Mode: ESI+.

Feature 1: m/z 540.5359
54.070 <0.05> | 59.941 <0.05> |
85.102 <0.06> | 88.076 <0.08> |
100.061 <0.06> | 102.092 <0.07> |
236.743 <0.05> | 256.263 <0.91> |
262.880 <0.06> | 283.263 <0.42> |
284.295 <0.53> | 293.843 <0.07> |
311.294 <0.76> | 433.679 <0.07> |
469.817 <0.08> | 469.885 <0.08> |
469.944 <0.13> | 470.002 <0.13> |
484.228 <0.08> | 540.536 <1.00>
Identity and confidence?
Ion formula C34H70NO3+; adduct and structure open. Estimated probability 0.99. tR 78.7 min.
Peak formulas, by exact mass: 85.102 C6H13+; 88.076 C4H10NO+; 102.092 C5H12NO+; 256.263 C16H34NO+; 283.263 C18H35O2+; 284.295 C18H38NO+; 311.294 C20H39O2+; 540.536 precursor

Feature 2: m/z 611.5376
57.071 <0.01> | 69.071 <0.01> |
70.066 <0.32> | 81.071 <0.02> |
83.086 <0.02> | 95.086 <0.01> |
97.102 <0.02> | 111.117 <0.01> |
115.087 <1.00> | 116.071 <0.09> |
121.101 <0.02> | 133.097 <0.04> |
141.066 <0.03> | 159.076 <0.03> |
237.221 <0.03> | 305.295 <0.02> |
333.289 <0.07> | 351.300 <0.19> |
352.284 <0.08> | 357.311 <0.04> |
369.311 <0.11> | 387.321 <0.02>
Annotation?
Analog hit: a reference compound | CCCCCCCCCCCCCCC(=O)OC(CCCCCCC)CCCCCCC(=O)NC(CCCN)C(=O)O | [M+H]+ | delta +14.0157 | +CH2. Formula C36H70N2O5, [M+H]+. Probably one more CH2 (methylated form or homolog); the site is not known. Treat the relationship as a lead only. tR 79.0 min.
Peak formulas, by exact mass: 70.066 C4H8N+; 115.087 C5H11N2O+; 116.071 C5H10NO2+; 133.097 C5H13N2O2+; 141.066 C6H9N2O2+; 159.076 C6H11N2O3+; 237.221 C16H29O+; 333.289 C21H37N2O+; 351.300 C21H39N2O2+; 352.284 C21H38NO3+; 357.311 C20H41N2O3+; 369.311 C21H41N2O3+; 387.321 C21H43N2O4+

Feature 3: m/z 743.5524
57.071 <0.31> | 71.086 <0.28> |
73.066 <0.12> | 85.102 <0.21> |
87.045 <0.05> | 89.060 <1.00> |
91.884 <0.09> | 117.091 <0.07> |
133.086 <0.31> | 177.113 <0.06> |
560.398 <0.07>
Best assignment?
Likely formula C38H78O13 ([M+H]+, ion C38H79O13+). Estimated probability 0.97. tR 79.0 min.
Ranked candidates for C38H78O13 [M+H]+: CCCCCCCCCCCCCCOCCOCCOCCOCCOCCOCCOCCOCCOCCOCCOCCOCCO, p=0.48; none of these, p=0.52
Peak formulas, by exact mass: 57.071 C4H9+; 71.086 C5H11+; 73.066 C4H9O+; 85.102 C6H13+; 87.045 C4H7O2+; 89.060 C4H9O2+; 117.091 C6H13O2+; 133.086 C6H13O3+; 177.113 C8H17O4+

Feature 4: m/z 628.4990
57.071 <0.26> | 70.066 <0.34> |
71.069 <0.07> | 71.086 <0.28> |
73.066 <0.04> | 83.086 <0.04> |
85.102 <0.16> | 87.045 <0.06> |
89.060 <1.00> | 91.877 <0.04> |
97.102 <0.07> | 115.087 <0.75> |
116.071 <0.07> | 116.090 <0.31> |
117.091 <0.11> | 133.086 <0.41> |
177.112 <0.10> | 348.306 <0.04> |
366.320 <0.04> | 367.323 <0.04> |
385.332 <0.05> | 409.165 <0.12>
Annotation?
Ion formula C32H70NO10+; adduct and structure open. Estimated probability 0.96. tR 79.2 min.
Peak formulas, by exact mass: 57.071 C4H9+; 71.086 C5H11+; 73.066 C4H9O+; 83.086 C6H11+; 85.102 C6H13+; 87.045 C4H7O2+; 89.060 C4H9O2+; 97.102 C7H13+; 133.086 C6H13O3+; 177.112 C8H17O4+

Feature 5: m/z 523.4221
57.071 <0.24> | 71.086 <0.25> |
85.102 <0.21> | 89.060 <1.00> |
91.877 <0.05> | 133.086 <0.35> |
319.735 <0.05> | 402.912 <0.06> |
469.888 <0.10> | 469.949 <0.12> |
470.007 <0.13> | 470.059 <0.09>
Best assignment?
Likely formula C28H58O8 ([M+H]+, ion C28H59O8+). Likely class: Organooxygen compounds. Estimated probability 0.94. tR 79.4 min.
Ranked candidates for C28H58O8 [M+H]+: CCCCCCCCCCCCCCOCCOCCOCCOCCOCCOCCOCCO, p=0.48; CCCCCCCCCCCC(C)COCCOCCOCCOCCOCCOCCOCCO (in silico), p=0.03; none of these, p=0.49
Peak formulas, by exact mass: 57.071 C4H9+; 71.086 C5H11+; 85.102 C6H13+

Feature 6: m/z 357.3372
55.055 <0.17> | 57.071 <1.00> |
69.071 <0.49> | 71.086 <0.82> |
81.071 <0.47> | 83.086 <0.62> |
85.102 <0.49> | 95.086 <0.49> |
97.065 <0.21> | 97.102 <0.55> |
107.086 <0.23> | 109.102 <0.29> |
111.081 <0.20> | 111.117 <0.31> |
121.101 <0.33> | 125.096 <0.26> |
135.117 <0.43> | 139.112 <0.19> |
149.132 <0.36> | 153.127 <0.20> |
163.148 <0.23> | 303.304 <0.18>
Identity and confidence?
Likely formula C22H44O3 ([M+H]+, ion C22H45O3+). Estimated probability 0.99. tR 79.8 min.
Peak formulas, by exact mass: 55.055 C4H7+; 57.071 C4H9+; 69.071 C5H9+; 71.086 C5H11+; 81.071 C6H9+; 83.086 C6H11+; 85.102 C6H13+; 95.086 C7H11+; 97.065 C6H9O+; 97.102 C7H13+; 107.086 C8H11+; 109.102 C8H13+; 111.081 C7H11O+; 111.117 C8H15+; 121.101 C9H13+; 125.096 C8H13O+; 135.117 C10H15+; 139.112 C9H15O+; 149.132 C11H17+; 153.127 C10H17O+; 163.148 C12H19+; 303.304 C22H39+

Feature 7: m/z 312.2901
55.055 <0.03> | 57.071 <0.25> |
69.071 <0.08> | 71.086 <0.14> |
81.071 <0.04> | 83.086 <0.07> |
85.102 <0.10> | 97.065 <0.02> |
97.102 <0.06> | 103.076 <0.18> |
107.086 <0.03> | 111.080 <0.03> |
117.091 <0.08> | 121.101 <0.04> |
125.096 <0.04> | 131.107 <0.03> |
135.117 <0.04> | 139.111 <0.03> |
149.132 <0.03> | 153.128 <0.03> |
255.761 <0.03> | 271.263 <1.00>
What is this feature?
Best ion formula, uncertain: C19H38NO2+. Estimated probability 0.75. tR 82.2 min.
Peak formulas, by exact mass: 57.071 C4H9+; 69.071 C5H9+; 71.086 C5H11+; 81.071 C6H9+; 83.086 C6H11+; 85.102 C6H13+; 97.102 C7H13+; 103.076 C5H11O2+; 117.091 C6H13O2+; 121.101 C9H13+; 125.096 C8H13O+; 135.117 C10H15+; 271.263 C17H35O2+

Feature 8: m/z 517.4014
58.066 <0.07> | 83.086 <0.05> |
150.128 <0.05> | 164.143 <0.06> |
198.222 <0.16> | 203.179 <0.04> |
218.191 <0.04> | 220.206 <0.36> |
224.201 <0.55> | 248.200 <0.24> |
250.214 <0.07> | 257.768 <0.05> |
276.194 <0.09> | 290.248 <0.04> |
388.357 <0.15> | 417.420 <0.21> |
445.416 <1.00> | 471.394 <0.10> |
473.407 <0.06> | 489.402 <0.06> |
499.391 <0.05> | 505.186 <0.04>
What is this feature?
Level 4: C31H52N2O4 | [M+H]+. tR 82.3 min.
Peak formulas, by exact mass: 58.066 C3H8N+; 83.086 C6H11+; 150.128 C10H16N+; 164.143 C11H18N+; 198.222 C13H28N+; 203.179 C15H23+; 218.191 C15H24N+; 220.206 C15H26N+; 224.201 C14H26NO+; 248.200 C16H26NO+; 290.248 C19H32NO+; 388.357 C26H46NO+; 417.420 C28H53N2+; 445.416 C29H53N2O+; 471.394 C30H51N2O2+; 499.391 C31H51N2O3+

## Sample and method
Species: Streptomyces coelicolor
Acquired on: Diones UltiMate 3000
Preparation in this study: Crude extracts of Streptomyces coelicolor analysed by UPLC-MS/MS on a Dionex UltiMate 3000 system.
Title: Streptomyces data August 2019
Keywords: Streptomyces
Accession: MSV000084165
